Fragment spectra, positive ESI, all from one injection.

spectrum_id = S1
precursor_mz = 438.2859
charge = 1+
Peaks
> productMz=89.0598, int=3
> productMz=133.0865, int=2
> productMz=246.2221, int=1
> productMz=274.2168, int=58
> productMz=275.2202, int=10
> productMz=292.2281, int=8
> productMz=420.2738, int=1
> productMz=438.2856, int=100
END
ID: Tentative composition C24H40NO6+. (p = 0.57). Eluted at 196 s.
Peak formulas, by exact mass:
- 274.2168 C18H28NO+
- 292.2281 C18H30NO2+
- 438.2856 precursor

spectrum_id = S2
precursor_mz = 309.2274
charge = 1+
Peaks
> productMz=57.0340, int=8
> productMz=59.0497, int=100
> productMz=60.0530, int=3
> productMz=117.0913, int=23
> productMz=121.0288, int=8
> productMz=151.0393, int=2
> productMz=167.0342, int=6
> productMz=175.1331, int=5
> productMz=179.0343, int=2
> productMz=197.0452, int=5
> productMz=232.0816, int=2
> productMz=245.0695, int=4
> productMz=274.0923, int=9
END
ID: Ion formula C15H33O6+; adduct and structure open. Class: Organooxygen compounds. (p = 1.00). Eluted at 165 s.
Peak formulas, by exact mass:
- 57.0340 C3H5O+
- 59.0497 C3H7O+
- 117.0913 C6H13O2+
- 175.1331 C9H19O3+

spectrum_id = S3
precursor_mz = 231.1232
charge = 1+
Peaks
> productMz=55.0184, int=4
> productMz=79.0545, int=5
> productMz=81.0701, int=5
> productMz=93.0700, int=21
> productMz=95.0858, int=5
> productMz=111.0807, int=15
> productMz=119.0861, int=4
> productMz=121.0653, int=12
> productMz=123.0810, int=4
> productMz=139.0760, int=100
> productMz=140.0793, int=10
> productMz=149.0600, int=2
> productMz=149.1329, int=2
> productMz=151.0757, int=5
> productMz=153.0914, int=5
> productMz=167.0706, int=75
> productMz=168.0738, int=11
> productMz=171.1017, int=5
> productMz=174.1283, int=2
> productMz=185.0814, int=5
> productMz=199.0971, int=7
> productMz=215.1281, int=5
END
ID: C11H19O5+; most likely C11H18O5 as [M+H]+. No structure assigned. (p = 0.96). Eluted at 185 s.
Structure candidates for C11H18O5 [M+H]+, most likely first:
- dimethyl 4-oxononanedioate, COC(=O)CCCCC(=O)CCC(=O)OC (0.18)
- none of these (0.82)
Peak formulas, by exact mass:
- 55.0184 C3H3O+
- 79.0545 C6H7+
- 81.0701 C6H9+
- 93.0700 C7H9+
- 95.0858 C7H11+
- 111.0807 C7H11O+
- 121.0653 C8H9O+
- 139.0760 C8H11O2+
- 151.0757 C9H11O2+
- 153.0914 C9H13O2+
- 167.0706 C9H11O3+
- 171.1017 C9H15O3+
- 185.0814 C9H13O4+
- 199.0971 C10H15O4+

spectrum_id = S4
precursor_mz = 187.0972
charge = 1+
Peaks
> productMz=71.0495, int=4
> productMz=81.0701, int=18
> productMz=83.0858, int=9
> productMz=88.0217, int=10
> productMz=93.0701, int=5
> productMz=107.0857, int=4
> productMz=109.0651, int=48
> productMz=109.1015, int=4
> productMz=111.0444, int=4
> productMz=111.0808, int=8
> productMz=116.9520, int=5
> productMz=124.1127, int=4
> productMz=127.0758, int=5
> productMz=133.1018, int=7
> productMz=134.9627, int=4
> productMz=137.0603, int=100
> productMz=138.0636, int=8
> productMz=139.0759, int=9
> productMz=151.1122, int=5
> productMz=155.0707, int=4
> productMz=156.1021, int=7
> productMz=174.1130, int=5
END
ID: C9H15O4+; most likely C9H14O4 as [M+H]+. No structure assigned. (p = 0.92). Eluted at 138 s.
Peak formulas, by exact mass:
- 81.0701 C6H9+
- 83.0858 C6H11+
- 93.0701 C7H9+
- 107.0857 C8H11+
- 109.0651 C7H9O+
- 109.1015 C8H13+
- 111.0808 C7H11O+
- 127.0758 C7H11O2+
- 137.0603 C8H9O2+
- 139.0759 C8H11O2+

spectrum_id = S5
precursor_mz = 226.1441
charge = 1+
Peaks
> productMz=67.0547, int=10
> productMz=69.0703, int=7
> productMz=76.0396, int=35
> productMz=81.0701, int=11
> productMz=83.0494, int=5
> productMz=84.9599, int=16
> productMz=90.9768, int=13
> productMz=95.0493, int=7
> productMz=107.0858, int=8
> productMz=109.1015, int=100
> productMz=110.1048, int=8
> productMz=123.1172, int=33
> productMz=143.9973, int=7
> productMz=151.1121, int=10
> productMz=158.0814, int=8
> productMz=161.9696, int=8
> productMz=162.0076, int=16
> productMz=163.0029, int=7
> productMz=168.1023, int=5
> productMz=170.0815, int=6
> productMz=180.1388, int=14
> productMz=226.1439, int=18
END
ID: C12H20NO3+; most likely C12H19NO3 as [M+H]+. No structure assigned. Class: Carboxylic acids and derivatives. (p = 0.73). Eluted at 123 s.
Peak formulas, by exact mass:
- 67.0547 C5H7+
- 69.0703 C5H9+
- 76.0396 C2H6NO2+
- 81.0701 C6H9+
- 83.0494 C5H7O+
- 95.0493 C6H7O+
- 107.0858 C8H11+
- 109.1015 C8H13+
- 123.1172 C9H15+
- 151.1121 C10H15O+
- 158.0814 C7H12NO3+
- 168.1023 C9H14NO2+
- 170.0815 C8H12NO3+
- 180.1388 C11H18NO+
- 226.1439 precursor

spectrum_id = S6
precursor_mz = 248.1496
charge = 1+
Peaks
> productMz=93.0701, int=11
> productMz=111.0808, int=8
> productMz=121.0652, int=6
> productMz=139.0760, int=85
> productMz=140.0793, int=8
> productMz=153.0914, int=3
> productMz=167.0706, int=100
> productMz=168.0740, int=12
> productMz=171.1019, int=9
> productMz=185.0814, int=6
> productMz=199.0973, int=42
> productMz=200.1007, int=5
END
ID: C11H22NO5+; most likely C11H18O5 as [M+NH4]+. No structure assigned. Class: Keto acids and derivatives. (p = 0.99). Eluted at 184 s.
Peak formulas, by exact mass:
- 93.0701 C7H9+
- 111.0808 C7H11O+
- 121.0652 C8H9O+
- 139.0760 C8H11O2+
- 167.0706 C9H11O3+
- 171.1019 C9H15O3+
- 185.0814 C9H13O4+
- 199.0973 C10H15O4+

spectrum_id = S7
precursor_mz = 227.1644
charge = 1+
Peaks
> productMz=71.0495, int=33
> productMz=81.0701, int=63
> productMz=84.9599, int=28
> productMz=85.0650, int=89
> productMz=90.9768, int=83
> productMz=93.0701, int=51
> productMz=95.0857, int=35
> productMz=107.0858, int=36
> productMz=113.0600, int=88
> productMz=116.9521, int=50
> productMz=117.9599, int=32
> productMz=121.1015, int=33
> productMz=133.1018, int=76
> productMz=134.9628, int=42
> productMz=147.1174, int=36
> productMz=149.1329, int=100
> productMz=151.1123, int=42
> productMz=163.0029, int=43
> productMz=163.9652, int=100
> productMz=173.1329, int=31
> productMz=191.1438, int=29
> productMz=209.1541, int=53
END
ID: C13H23O3+; most likely C13H22O3 as [M+H]+. No structure assigned. (p = 0.96). Eluted at 188 s.
Peak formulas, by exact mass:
- 71.0495 C4H7O+
- 81.0701 C6H9+
- 85.0650 C5H9O+
- 93.0701 C7H9+
- 95.0857 C7H11+
- 107.0858 C8H11+
- 113.0600 C6H9O2+
- 121.1015 C9H13+
- 133.1018 C10H13+
- 147.1174 C11H15+
- 149.1329 C11H17+
- 151.1123 C10H15O+
- 173.1329 C13H17+
- 191.1438 C13H19O+
- 209.1541 C13H21O2+

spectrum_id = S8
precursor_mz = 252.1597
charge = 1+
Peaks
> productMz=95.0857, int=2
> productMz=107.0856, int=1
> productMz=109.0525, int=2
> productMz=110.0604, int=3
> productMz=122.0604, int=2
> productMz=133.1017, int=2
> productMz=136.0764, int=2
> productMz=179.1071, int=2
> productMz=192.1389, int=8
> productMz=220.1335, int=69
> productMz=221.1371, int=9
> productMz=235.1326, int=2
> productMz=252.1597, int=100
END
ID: C14H22NO3+; most likely C14H21NO3 as [M+H]+. No structure assigned. (p = 0.97). Eluted at 164 s.
Structure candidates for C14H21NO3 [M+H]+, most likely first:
- COC(=O)CCCCCCCc1ccc(O)cn1 (in silico) (0.10)
- none of these (0.90)
Peak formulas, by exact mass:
- 192.1389 C12H18NO+
- 220.1335 C13H18NO2+
- 252.1597 precursor

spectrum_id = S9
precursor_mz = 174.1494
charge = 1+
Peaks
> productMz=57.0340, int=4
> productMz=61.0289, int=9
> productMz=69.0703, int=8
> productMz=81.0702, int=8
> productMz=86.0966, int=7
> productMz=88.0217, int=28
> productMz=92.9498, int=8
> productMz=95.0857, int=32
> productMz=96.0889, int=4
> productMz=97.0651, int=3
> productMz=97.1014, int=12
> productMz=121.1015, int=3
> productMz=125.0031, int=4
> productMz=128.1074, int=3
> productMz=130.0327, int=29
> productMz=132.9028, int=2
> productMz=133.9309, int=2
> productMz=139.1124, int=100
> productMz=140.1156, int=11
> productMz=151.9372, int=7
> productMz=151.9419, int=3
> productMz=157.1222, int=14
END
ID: C9H20NO2+; most likely C9H16O2 as [M+NH4]+. No structure assigned. (p = 0.99). Eluted at 154 s.
Structure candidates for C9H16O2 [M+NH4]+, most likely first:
- -Nonanolactone, CCCCCC1CCC(=O)O1 (0.17)
- nonane-2,8-dione, CC(=O)CCCCCC(C)=O (0.05)
- none of these (0.78)
Peak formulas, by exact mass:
- 61.0289 C2H5O2+
- 69.0703 C5H9+
- 81.0702 C6H9+
- 95.0857 C7H11+
- 97.1014 C7H13+
- 139.1124 C9H15O+
- 157.1222 C9H17O2+

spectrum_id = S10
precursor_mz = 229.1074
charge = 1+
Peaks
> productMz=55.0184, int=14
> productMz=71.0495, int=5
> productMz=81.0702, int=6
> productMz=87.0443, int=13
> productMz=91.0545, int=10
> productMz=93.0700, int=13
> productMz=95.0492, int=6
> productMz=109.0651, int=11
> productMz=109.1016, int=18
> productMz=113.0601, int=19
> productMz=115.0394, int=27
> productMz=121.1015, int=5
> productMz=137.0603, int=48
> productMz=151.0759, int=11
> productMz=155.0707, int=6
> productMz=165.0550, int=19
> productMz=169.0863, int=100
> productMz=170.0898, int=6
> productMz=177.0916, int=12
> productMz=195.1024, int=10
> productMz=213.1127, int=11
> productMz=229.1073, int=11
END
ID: C11H17O5+; most likely C11H16O5 as [M+H]+. No structure assigned. (p = 0.93). Eluted at 128 s.
Peak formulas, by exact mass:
- 55.0184 C3H3O+
- 71.0495 C4H7O+
- 81.0702 C6H9+
- 87.0443 C4H7O2+
- 91.0545 C7H7+
- 93.0700 C7H9+
- 95.0492 C6H7O+
- 109.0651 C7H9O+
- 109.1016 C8H13+
- 113.0601 C6H9O2+
- 115.0394 C5H7O3+
- 121.1015 C9H13+
- 137.0603 C8H9O2+
- 151.0759 C9H11O2+
- 155.0707 C8H11O3+
- 165.0550 C9H9O3+
- 169.0863 C9H13O3+
- 229.1073 precursor

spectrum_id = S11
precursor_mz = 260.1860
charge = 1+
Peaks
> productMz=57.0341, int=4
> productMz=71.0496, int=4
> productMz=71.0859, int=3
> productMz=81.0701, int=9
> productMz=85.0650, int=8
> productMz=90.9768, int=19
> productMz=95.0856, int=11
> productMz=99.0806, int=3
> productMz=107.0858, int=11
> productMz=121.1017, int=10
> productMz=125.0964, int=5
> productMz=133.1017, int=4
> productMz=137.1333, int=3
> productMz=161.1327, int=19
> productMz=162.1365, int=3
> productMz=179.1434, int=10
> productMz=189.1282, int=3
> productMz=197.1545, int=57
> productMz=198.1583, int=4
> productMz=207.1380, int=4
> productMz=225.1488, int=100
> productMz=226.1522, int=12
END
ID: C13H26NO4+; most likely C13H22O4 as [M+NH4]+. No structure assigned. (p = 0.95). Eluted at 203 s.
Peak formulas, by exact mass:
- 57.0341 C3H5O+
- 71.0496 C4H7O+
- 81.0701 C6H9+
- 85.0650 C5H9O+
- 95.0856 C7H11+
- 107.0858 C8H11+
- 121.1017 C9H13+
- 125.0964 C8H13O+
- 161.1327 C12H17+
- 179.1434 C12H19O+
- 197.1545 C12H21O2+
- 207.1380 C13H19O2+
- 225.1488 C13H21O3+

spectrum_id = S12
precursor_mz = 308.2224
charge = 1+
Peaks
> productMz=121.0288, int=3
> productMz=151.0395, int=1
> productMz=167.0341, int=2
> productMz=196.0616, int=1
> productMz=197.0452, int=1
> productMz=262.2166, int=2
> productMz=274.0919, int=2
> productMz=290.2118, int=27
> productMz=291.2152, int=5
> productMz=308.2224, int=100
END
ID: C18H30NO3+; most likely C18H29NO3 as [M+H]+. No structure assigned. (p = 0.96). Eluted at 202 s.
Structure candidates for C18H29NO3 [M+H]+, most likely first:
- 1-hydroxy-12-(5-hydroxy-6-methylpyridin-2-yl)dodecan-6-one, Cc1nc(CCCCCCC(=O)CCCCCO)ccc1O (0.06)
- 12-(4-hydroxyanilino)dodecanoic acid, O=C(O)CCCCCCCCCCCNc1ccc(O)cc1 (0.04)
- O=C(O)CC1(CN2CC3(CCCCC3)CC2=O)CCCCC1 (0.03)
- none of these (0.87)
Peak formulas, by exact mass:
- 121.0288 C7H5O2+
- 262.2166 C17H28NO+
- 290.2118 C18H28NO2+
- 308.2224 precursor

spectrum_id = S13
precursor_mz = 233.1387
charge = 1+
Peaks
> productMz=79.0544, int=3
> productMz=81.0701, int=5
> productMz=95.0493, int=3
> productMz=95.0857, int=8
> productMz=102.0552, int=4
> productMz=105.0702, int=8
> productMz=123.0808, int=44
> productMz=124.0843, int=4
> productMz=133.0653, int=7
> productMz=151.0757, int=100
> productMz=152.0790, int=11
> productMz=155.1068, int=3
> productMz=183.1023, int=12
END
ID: C11H21O5+; most likely C11H20O5 as [M+H]+. No structure assigned. (p = 0.97). Eluted at 182 s.
Peak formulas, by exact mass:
- 81.0701 C6H9+
- 95.0857 C7H11+
- 105.0702 C8H9+
- 123.0808 C8H11O+
- 133.0653 C9H9O+
- 151.0757 C9H11O2+
- 183.1023 C10H15O3+

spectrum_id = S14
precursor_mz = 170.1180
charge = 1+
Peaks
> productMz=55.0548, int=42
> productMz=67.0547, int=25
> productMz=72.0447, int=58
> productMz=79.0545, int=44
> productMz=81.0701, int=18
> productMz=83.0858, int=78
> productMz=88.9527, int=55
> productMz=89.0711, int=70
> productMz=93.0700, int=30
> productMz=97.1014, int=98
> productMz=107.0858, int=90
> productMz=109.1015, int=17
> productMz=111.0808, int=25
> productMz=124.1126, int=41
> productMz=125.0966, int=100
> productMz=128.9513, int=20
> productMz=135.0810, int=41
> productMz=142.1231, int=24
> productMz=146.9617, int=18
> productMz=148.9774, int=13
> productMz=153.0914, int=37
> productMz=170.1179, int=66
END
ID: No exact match. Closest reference: Azelaic acid, O=C(O)CCCCCCCC(=O)O ([M+H-H2O]+ 171.1016), shifted by -0.9840 (+HN -O). That gives C9H16NO2+. Most simply O replaced by NH (such as acid to amide), position undetermined. The formula is firmer than the structure. Eluted at 126 s.
Peak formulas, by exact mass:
- 55.0548 C4H7+
- 67.0547 C5H7+
- 72.0447 C3H6NO+
- 79.0545 C6H7+
- 81.0701 C6H9+
- 83.0858 C6H11+
- 93.0700 C7H9+
- 97.1014 C7H13+
- 107.0858 C8H11+
- 111.0808 C7H11O+
- 124.1126 C8H14N+
- 125.0966 C8H13O+
- 135.0810 C9H11O+
- 153.0914 C9H13O2+
- 170.1179 precursor

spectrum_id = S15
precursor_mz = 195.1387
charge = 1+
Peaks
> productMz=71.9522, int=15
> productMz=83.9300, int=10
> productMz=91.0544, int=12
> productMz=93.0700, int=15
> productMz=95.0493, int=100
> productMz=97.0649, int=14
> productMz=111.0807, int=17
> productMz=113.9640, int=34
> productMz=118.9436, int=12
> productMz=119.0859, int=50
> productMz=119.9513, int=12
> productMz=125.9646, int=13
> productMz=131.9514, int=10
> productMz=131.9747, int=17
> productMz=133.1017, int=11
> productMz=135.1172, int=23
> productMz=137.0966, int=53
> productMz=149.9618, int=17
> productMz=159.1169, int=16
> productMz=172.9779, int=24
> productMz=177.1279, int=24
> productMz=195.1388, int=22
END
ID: Ion formula C12H19O2+; adduct and structure open. (p = 0.92). Eluted at 209 s.
Peak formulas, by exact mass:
- 91.0544 C7H7+
- 93.0700 C7H9+
- 95.0493 C6H7O+
- 97.0649 C6H9O+
- 111.0807 C7H11O+
- 119.0859 C9H11+
- 133.1017 C10H13+
- 135.1172 C10H15+
- 137.0966 C9H13O+
- 159.1169 C12H15+
- 177.1279 C12H17O+
- 195.1388 precursor

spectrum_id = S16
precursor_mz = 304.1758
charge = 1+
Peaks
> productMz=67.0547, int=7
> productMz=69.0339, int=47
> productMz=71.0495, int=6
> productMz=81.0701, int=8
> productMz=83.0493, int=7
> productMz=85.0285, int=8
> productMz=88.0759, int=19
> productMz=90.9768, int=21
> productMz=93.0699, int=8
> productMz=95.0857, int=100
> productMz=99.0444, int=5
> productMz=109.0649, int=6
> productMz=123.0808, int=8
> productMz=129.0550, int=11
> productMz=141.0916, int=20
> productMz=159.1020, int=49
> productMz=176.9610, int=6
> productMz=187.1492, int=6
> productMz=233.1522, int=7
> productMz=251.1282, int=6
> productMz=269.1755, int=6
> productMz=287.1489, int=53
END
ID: Ion formula C14H26NO6+; adduct and structure open. (p = 1.00). Eluted at 168 s.
Peak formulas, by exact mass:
- 67.0547 C5H7+
- 69.0339 C4H5O+
- 71.0495 C4H7O+
- 81.0701 C6H9+
- 83.0493 C5H7O+
- 85.0285 C4H5O2+
- 93.0699 C7H9+
- 95.0857 C7H11+
- 99.0444 C5H7O2+
- 109.0649 C7H9O+
- 123.0808 C8H11O+
- 129.0550 C6H9O3+
- 141.0916 C8H13O2+
- 159.1020 C8H15O3+
- 251.1282 C14H19O4+
- 287.1489 C14H23O6+

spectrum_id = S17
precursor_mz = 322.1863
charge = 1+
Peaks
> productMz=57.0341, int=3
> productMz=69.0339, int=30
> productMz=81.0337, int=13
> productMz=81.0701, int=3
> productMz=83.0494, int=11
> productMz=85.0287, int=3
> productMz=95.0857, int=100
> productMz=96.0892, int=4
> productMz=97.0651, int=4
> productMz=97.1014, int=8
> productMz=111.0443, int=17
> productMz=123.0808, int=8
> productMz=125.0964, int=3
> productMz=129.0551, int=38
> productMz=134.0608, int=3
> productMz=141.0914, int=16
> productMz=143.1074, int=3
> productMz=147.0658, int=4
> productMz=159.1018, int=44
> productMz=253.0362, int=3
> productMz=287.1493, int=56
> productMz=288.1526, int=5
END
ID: C14H28NO7+; most likely C14H24O7 as [M+NH4]+. No structure assigned. (p = 0.99). Eluted at 133 s.
Peak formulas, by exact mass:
- 69.0339 C4H5O+
- 81.0337 C5H5O+
- 83.0494 C5H7O+
- 95.0857 C7H11+
- 97.1014 C7H13+
- 111.0443 C6H7O2+
- 123.0808 C8H11O+
- 129.0551 C6H9O3+
- 141.0914 C8H13O2+
- 159.1018 C8H15O3+
- 287.1493 C14H23O6+

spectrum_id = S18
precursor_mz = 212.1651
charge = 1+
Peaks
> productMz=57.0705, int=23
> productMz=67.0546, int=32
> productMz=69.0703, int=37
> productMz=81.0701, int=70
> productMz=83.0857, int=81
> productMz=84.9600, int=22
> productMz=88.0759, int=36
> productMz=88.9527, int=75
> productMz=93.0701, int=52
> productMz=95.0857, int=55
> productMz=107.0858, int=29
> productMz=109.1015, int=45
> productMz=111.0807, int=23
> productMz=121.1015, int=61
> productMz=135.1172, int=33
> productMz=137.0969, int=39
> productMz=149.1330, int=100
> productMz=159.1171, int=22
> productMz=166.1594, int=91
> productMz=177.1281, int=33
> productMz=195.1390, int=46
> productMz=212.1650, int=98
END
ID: Ion formula C12H22NO2+; adduct and structure open. (p = 0.98). Eluted at 200 s.
Peak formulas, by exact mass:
- 57.0705 C4H9+
- 67.0546 C5H7+
- 69.0703 C5H9+
- 81.0701 C6H9+
- 83.0857 C6H11+
- 88.0759 C4H10NO+
- 93.0701 C7H9+
- 95.0857 C7H11+
- 107.0858 C8H11+
- 109.1015 C8H13+
- 111.0807 C7H11O+
- 121.1015 C9H13+
- 135.1172 C10H15+
- 137.0969 C9H13O+
- 149.1330 C11H17+
- 159.1171 C12H15+
- 166.1594 C11H20N+
- 177.1281 C12H17O+
- 195.1390 C12H19O2+
- 212.1650 precursor

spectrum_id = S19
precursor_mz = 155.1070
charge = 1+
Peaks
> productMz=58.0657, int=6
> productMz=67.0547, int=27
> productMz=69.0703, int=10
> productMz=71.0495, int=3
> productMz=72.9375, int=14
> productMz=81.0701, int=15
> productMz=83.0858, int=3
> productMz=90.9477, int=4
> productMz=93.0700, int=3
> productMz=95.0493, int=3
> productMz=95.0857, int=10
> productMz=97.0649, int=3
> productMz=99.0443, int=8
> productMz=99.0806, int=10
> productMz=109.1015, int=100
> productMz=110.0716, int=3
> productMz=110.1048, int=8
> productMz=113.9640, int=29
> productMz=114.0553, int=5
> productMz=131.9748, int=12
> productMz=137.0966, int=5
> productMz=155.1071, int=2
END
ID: Ion formula C9H15O2+; adduct and structure open. (p = 1.00). Eluted at 142 s.
Peak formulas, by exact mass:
- 67.0547 C5H7+
- 69.0703 C5H9+
- 81.0701 C6H9+
- 95.0857 C7H11+
- 99.0443 C5H7O2+
- 99.0806 C6H11O+
- 109.1015 C8H13+
- 137.0966 C9H13O+
- 155.1071 precursor

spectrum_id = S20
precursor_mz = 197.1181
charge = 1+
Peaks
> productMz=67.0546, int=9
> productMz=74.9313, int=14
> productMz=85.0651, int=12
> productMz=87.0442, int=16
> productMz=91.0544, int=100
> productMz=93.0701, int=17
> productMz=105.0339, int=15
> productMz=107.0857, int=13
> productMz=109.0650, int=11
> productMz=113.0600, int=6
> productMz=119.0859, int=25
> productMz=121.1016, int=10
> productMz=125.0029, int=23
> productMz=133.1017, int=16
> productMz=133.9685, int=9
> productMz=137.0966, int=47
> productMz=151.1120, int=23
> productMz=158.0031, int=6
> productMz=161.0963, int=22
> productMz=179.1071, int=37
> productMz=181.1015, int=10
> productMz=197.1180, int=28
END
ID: Ion formula C11H17O3+; adduct and structure open. (p = 0.92). Eluted at 140 s.
Peak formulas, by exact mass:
- 67.0546 C5H7+
- 85.0651 C5H9O+
- 87.0442 C4H7O2+
- 91.0544 C7H7+
- 93.0701 C7H9+
- 105.0339 C7H5O+
- 107.0857 C8H11+
- 109.0650 C7H9O+
- 113.0600 C6H9O2+
- 119.0859 C9H11+
- 121.1016 C9H13+
- 133.1017 C10H13+
- 137.0966 C9H13O+
- 151.1120 C10H15O+
- 161.0963 C11H13O+
- 179.1071 C11H15O2+
- 197.1180 precursor

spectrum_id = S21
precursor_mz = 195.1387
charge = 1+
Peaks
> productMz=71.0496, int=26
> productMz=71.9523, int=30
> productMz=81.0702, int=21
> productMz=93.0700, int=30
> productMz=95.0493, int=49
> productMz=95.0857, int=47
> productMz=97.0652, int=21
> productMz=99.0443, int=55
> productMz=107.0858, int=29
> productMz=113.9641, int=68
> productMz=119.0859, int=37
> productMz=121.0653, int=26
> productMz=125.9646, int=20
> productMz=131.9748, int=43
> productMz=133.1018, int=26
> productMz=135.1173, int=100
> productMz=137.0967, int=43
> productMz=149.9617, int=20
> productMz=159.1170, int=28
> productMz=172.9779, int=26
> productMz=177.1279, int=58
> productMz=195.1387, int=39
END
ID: C12H19O2+; most likely C12H18O2 as [M+H]+. No structure assigned. (p = 0.92). Eluted at 171 s.
Peak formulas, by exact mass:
- 71.0496 C4H7O+
- 81.0702 C6H9+
- 93.0700 C7H9+
- 95.0493 C6H7O+
- 95.0857 C7H11+
- 97.0652 C6H9O+
- 99.0443 C5H7O2+
- 107.0858 C8H11+
- 119.0859 C9H11+
- 121.0653 C8H9O+
- 133.1018 C10H13+
- 135.1173 C10H15+
- 137.0967 C9H13O+
- 159.1170 C12H15+
- 177.1279 C12H17O+
- 195.1387 precursor

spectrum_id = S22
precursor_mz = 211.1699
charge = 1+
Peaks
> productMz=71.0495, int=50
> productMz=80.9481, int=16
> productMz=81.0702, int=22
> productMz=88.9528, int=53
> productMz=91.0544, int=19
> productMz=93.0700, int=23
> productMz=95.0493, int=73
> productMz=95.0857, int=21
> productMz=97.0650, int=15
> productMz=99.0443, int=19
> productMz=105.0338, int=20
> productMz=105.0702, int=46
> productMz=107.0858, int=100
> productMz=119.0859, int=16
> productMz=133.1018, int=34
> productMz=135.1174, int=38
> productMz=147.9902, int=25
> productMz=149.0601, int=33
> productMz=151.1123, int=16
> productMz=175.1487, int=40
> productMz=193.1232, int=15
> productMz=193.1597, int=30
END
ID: C13H23O2+; most likely C13H22O2 as [M+H]+. No structure assigned. (p = 0.96). Eluted at 173 s.
Peak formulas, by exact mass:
- 71.0495 C4H7O+
- 81.0702 C6H9+
- 91.0544 C7H7+
- 93.0700 C7H9+
- 95.0493 C6H7O+
- 95.0857 C7H11+
- 97.0650 C6H9O+
- 99.0443 C5H7O2+
- 105.0702 C8H9+
- 107.0858 C8H11+
- 133.1018 C10H13+
- 135.1174 C10H15+
- 151.1123 C10H15O+
- 175.1487 C13H19+
- 193.1597 C13H21O+

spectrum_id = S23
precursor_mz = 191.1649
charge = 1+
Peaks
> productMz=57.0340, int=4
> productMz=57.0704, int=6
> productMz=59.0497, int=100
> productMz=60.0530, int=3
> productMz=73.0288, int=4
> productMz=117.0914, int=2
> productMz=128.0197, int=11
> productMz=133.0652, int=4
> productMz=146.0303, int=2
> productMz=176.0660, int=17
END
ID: C10H23O3+; most likely C10H22O3 as [M+H]+. No structure assigned. (p = 0.94). Eluted at 199 s.
Structure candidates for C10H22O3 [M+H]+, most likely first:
- 1-(1-butoxypropan-2-yloxy)propan-2-ol, CCCCOCC(C)OCC(C)O (0.22)
- 2-(2-butoxypropoxy)propan-1-ol, CCCCOC(C)COC(C)CO (0.06)
- 3-(3-butoxypropoxy)propan-1-ol, CCCCOCCCOCCCO (in silico) (0.04)
- none of these (0.68)
Peak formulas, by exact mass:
- 57.0704 C4H9+
- 59.0497 C3H7O+
- 73.0288 C3H5O2+

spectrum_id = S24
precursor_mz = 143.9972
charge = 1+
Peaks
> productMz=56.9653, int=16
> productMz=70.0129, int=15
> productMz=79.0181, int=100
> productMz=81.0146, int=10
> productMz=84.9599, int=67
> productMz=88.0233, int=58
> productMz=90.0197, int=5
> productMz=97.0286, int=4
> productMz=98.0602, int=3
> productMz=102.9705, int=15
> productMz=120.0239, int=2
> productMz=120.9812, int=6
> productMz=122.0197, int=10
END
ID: Not annotated. Eluted at 168 s.

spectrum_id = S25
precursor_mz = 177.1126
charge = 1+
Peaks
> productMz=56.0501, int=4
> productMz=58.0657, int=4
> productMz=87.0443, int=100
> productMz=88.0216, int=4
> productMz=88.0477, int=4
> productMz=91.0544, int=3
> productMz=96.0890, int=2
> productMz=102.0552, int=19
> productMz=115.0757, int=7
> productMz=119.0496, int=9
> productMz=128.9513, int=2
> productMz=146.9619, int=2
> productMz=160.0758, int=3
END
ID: C8H17O4+; most likely C8H16O4 as [M+H]+. No structure assigned. (p = 0.92). Eluted at 127 s.
Structure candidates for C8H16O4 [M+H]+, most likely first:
- 2-(2-ethoxyethoxy)ethyl acetate, CCOCCOCCOC(C)=O (0.14)
- none of these (0.86)
Peak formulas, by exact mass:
- 87.0443 C4H7O2+
- 115.0757 C6H11O2+

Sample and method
Source: Mus musculus
Mass spectrometer: Q Exactive
Time: 10 weeks
Material: blood plasma
Dataset: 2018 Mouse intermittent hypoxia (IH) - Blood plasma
